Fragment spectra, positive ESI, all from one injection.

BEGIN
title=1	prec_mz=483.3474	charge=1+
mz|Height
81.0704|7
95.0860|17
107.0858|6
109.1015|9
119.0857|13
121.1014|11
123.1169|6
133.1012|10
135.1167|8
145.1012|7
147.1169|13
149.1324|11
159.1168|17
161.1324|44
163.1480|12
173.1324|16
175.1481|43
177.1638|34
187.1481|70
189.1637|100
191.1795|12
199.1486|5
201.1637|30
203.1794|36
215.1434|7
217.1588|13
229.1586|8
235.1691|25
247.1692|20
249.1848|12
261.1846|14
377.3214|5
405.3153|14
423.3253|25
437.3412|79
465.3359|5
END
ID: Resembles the [M+H-H2O]+ spectrum of 3-Hydroxy-11-ursen-28,13-olide (CC1CCC23CCC4(C)C5(C)CCC6C(C)(C)C(O)CCC6(C)C5C=CC4(OC2=O)C3C1C, m/z 437.3414); the precursor differs by +CH2O2. That gives C31H47O4+. Treat the relationship as a lead only. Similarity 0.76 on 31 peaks. RT = 6.1 min.
Peaks: 81.0704 = C6H9+ | 95.0860 = C7H11+ | 107.0858 = C8H11+ | 109.1015 = C8H13+ | 119.0857 = C9H11+ | 121.1014 = C9H13+ | 123.1169 = C9H15+ | 133.1012 = C10H13+ | 135.1167 = C10H15+ | 145.1012 = C11H13+ | 147.1169 = C11H15+ | 149.1324 = C11H17+ | 159.1168 = C12H15+ | 161.1324 = C12H17+ | 163.1480 = C12H19+ | 173.1324 = C13H17+ | 175.1481 = C13H19+ | 177.1638 = C13H21+ | 187.1481 = C14H19+ | 189.1637 = C14H21+ | 191.1795 = C14H23+ | 199.1486 = C15H19+ | 201.1637 = C15H21+ | 203.1794 = C15H23+ | 229.1586 = C16H21O+ | 235.1691 = C15H23O2+ | 247.1692 = C16H23O2+ | 249.1848 = C16H25O2+ | 261.1846 = C17H25O2+ | 437.3412 = C30H45O2+

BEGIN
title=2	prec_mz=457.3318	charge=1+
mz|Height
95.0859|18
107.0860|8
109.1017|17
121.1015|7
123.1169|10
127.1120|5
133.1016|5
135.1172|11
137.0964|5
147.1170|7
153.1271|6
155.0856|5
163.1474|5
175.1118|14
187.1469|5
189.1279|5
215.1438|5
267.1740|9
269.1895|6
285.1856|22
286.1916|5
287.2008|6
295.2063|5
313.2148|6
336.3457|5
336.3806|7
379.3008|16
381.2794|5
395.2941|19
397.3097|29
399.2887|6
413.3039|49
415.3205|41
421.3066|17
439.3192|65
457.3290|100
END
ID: The ion is C29H45O4+. RT = 6.4 min.
Peaks: 95.0859 = C7H11+ | 107.0860 = C8H11+ | 109.1017 = C8H13+ | 121.1015 = C9H13+ | 123.1169 = C9H15+ | 127.1120 = C8H15O+ | 133.1016 = C10H13+ | 135.1172 = C10H15+ | 137.0964 = C9H13O+ | 147.1170 = C11H15+ | 153.1271 = C10H17O+ | 155.0856 = C12H11+ | 163.1474 = C12H19+ | 175.1118 = C12H15O+ | 189.1279 = C13H17O+ | 215.1438 = C15H19O+ | 267.1740 = C19H23O+ | 269.1895 = C19H25O+ | 285.1856 = C19H25O2+ | 287.2008 = C19H27O2+ | 295.2063 = C21H27O+ | 379.3008 = C27H39O+ | 381.2794 = C26H37O2+ | 395.2941 = C27H39O2+ | 397.3097 = C27H41O2+ | 399.2887 = C26H39O3+ | 413.3039 = C27H41O3+ | 415.3205 = C27H43O3+ | 439.3192 = C29H43O3+ | 457.3290 = C29H45O4+ (precursor)

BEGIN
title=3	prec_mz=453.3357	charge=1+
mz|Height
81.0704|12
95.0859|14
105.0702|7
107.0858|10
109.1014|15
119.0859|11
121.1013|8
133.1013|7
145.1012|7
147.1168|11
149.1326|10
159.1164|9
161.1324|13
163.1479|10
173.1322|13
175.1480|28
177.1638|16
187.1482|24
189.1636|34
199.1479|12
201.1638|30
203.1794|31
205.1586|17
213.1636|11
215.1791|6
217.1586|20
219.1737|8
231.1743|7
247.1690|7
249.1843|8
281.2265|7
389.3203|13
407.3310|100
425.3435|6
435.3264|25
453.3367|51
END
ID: The ion is C30H45O3+. Class: Prenol lipids. RT = 6.9 min.
Peaks: 81.0704 = C6H9+ | 95.0859 = C7H11+ | 105.0702 = C8H9+ | 107.0858 = C8H11+ | 109.1014 = C8H13+ | 119.0859 = C9H11+ | 121.1013 = C9H13+ | 133.1013 = C10H13+ | 145.1012 = C11H13+ | 147.1168 = C11H15+ | 149.1326 = C11H17+ | 159.1164 = C12H15+ | 161.1324 = C12H17+ | 163.1479 = C12H19+ | 173.1322 = C13H17+ | 175.1480 = C13H19+ | 177.1638 = C13H21+ | 187.1482 = C14H19+ | 189.1636 = C14H21+ | 199.1479 = C15H19+ | 201.1638 = C15H21+ | 203.1794 = C15H23+ | 205.1586 = C14H21O+ | 213.1636 = C16H21+ | 215.1791 = C16H23+ | 217.1586 = C15H21O+ | 219.1737 = C15H23O+ | 231.1743 = C16H23O+ | 247.1690 = C16H23O2+ | 249.1843 = C16H25O2+ | 281.2265 = C21H29+ | 389.3203 = C29H41+ | 407.3310 = C29H43O+ | 425.3435 = C29H45O2+ | 435.3264 = C30H43O2+ | 453.3367 = C30H45O3+ (precursor)

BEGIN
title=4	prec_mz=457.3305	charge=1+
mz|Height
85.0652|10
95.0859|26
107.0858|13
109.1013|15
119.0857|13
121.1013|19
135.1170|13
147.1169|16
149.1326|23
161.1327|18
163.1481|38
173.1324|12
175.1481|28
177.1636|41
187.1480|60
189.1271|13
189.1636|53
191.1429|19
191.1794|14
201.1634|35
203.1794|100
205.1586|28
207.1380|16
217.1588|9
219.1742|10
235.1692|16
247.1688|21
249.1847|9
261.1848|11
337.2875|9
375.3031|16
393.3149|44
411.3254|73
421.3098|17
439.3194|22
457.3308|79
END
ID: Level 3: related to the [M+H]+ ion of Maslinic acid, CC1(C)CCC2(C(=O)O)CCC3(C)C(=CCC4C5(C)CC(O)C(O)C(C)(C)C5CCC43C)C2C1, with -CH4 (-16.0313 Da). That gives C29H44O4 ([M+H]+). The link is tentative. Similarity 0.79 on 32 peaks. RT = 6.9 min.
Peaks: 95.0859 = C7H11+ | 107.0858 = C8H11+ | 109.1013 = C8H13+ | 119.0857 = C9H11+ | 121.1013 = C9H13+ | 135.1170 = C10H15+ | 147.1169 = C11H15+ | 149.1326 = C11H17+ | 161.1327 = C12H17+ | 163.1481 = C12H19+ | 173.1324 = C13H17+ | 175.1481 = C13H19+ | 177.1636 = C13H21+ | 187.1480 = C14H19+ | 189.1271 = C13H17O+ | 189.1636 = C14H21+ | 191.1429 = C13H19O+ | 191.1794 = C14H23+ | 201.1634 = C15H21+ | 203.1794 = C15H23+ | 205.1586 = C14H21O+ | 219.1742 = C15H23O+ | 249.1847 = C16H25O2+ | 375.3031 = C28H39+ | 393.3149 = C28H41O+ | 411.3254 = C28H43O2+ | 421.3098 = C29H41O2+ | 457.3308 = C29H45O4+ (precursor)

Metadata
Organism: Ctenodon viscidulus
MS platform: Orbitrap Fusion
Study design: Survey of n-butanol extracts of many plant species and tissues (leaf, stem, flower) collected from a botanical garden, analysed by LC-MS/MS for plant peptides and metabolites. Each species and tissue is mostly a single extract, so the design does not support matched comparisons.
Setting: botanical garden, adult live plants
Data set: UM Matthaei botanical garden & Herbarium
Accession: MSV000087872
